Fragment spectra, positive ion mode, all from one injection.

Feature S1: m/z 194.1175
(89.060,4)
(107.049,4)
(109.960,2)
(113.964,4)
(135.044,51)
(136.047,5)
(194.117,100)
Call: Composition C11H16NO2+; not identified further. RT = 370 s

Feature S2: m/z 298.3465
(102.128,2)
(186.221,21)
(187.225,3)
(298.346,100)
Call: Fragment formulas: 186.221 C12H28N+, 102.128 C6H16N+. Composition C20H44N+; not identified further. Likely class: Organonitrogen compounds. RT = 370 s

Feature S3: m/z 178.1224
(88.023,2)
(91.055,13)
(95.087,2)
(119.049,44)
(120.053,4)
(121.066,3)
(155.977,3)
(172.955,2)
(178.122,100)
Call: Composition C11H16NO+; not identified further. RT = 374 s

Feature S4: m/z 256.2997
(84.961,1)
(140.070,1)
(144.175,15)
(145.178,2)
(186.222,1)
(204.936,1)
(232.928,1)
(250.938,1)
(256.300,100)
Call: Composition C17H38N+; not identified further. Likely class: Organonitrogen compounds. RT = 375 s

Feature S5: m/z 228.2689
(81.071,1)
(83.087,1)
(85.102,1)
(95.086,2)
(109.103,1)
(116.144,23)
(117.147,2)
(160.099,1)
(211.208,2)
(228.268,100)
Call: Assigned ions: 116.144 C7H18N+, 83.087 C6H11+. Composition C15H34N+; not identified further. Likely class: Organonitrogen compounds. RT = 375 s

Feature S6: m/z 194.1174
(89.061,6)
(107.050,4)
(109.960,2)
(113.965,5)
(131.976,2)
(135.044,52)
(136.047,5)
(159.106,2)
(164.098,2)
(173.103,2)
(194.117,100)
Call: Fragment formulas: 135.044 C8H7O2+, 107.050 C7H7O+. Composition C11H16NO2+; not identified further. RT = 375 s

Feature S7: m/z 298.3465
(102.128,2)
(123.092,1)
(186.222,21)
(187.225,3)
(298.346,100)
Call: Composition C20H44N+; not identified further. Likely class: Organonitrogen compounds. RT = 376 s

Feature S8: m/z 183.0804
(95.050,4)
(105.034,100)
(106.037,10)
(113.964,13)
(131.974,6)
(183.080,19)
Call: Best structure, with high confidence: Benzophenone, O=C(c1ccccc1)c1ccccc1 (C13H10O, [M+H]+). Likely class: Benzene and substituted derivatives. RT = 379 s.
Candidates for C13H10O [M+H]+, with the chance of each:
0.95 Benzophenone, O=C(c1ccccc1)c1ccccc1
0.05 other

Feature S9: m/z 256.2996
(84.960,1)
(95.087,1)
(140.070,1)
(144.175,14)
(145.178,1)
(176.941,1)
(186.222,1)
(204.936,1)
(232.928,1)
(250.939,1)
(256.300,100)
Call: Main product ions: 186.222 C12H28N+, 144.175 C9H22N+. Composition C17H38N+; not identified further. Likely class: Organonitrogen compounds. RT = 381 s

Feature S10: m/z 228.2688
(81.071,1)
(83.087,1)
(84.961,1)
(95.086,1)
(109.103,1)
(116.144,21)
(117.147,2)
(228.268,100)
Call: Peaks explained: 116.144 C7H18N+, 83.087 C6H11+. Composition C15H34N+; not identified further. Likely class: Organonitrogen compounds. RT = 381 s

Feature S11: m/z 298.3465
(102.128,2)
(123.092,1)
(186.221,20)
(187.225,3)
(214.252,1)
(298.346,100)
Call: Fragments: 186.221 C12H28N+, 102.128 C6H16N+. Composition C20H44N+; not identified further. Likely class: Organonitrogen compounds. RT = 381 s

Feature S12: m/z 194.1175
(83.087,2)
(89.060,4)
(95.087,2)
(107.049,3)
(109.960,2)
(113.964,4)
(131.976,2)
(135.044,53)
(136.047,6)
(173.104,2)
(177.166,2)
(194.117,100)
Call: Composition C11H16NO2+; not identified further. RT = 381 s

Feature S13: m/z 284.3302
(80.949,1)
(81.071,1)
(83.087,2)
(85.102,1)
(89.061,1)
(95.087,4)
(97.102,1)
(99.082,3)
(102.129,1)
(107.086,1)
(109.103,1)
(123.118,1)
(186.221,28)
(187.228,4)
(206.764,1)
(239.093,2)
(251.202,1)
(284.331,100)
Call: Composition C19H42N+; not identified further. RT = 384 s

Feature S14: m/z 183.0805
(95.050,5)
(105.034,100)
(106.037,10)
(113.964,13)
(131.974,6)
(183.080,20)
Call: Peaks explained: 105.034 C7H5O+, 95.050 C6H7O+. Best structure, with high confidence: Benzophenone, O=C(c1ccccc1)c1ccccc1 (C13H10O, [M+H]+). Likely class: Benzene and substituted derivatives. RT = 385 s.
Candidates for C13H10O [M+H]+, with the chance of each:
0.95 Benzophenone, O=C(c1ccccc1)c1ccccc1
0.05 other

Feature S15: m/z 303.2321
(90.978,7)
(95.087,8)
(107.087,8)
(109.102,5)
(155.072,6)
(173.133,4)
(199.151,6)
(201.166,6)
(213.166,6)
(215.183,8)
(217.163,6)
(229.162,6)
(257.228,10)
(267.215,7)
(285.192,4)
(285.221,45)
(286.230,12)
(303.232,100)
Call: Composition C20H31O2+; not identified further. RT = 385 s.
Candidates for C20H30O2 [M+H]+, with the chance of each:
0.14 Mibolerone, CC1CC2=CC(=O)CCC2C2CCC3(C)C(CCC3(C)O)C12
0.03 CC12CC34CCC5C(C)(C)C(=O)CCC5(C)C3C(CC1C4)O2
0.83 other

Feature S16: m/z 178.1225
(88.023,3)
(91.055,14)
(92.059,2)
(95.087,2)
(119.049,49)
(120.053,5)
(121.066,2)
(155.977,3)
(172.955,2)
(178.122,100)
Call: Fragments: 121.066 C8H9O+, 119.049 C8H7O+, 95.087 C7H11+, 91.055 C7H7+. Composition C11H16NO+; not identified further. RT = 386 s

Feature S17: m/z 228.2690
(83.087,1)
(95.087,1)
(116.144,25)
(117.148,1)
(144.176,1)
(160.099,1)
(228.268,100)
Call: Composition C15H34N+; not identified further. Likely class: Organonitrogen compounds. RT = 386 s

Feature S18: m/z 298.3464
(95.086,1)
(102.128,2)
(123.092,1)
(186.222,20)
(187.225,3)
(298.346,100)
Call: Composition C20H44N+; not identified further. Likely class: Organonitrogen compounds. RT = 387 s

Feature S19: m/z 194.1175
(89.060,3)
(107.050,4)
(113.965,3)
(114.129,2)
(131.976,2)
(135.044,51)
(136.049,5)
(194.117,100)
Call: Composition C11H16NO2+; not identified further. RT = 387 s

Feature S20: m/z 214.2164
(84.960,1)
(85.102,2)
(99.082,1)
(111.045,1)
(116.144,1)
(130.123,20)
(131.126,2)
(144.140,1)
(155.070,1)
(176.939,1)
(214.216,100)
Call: Ion C13H28NO+, likely [M+H]+ of C13H27NO; structure open. RT = 390 s

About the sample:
Species: Homo sapiens
Acquired on: Q Exactive
Preparation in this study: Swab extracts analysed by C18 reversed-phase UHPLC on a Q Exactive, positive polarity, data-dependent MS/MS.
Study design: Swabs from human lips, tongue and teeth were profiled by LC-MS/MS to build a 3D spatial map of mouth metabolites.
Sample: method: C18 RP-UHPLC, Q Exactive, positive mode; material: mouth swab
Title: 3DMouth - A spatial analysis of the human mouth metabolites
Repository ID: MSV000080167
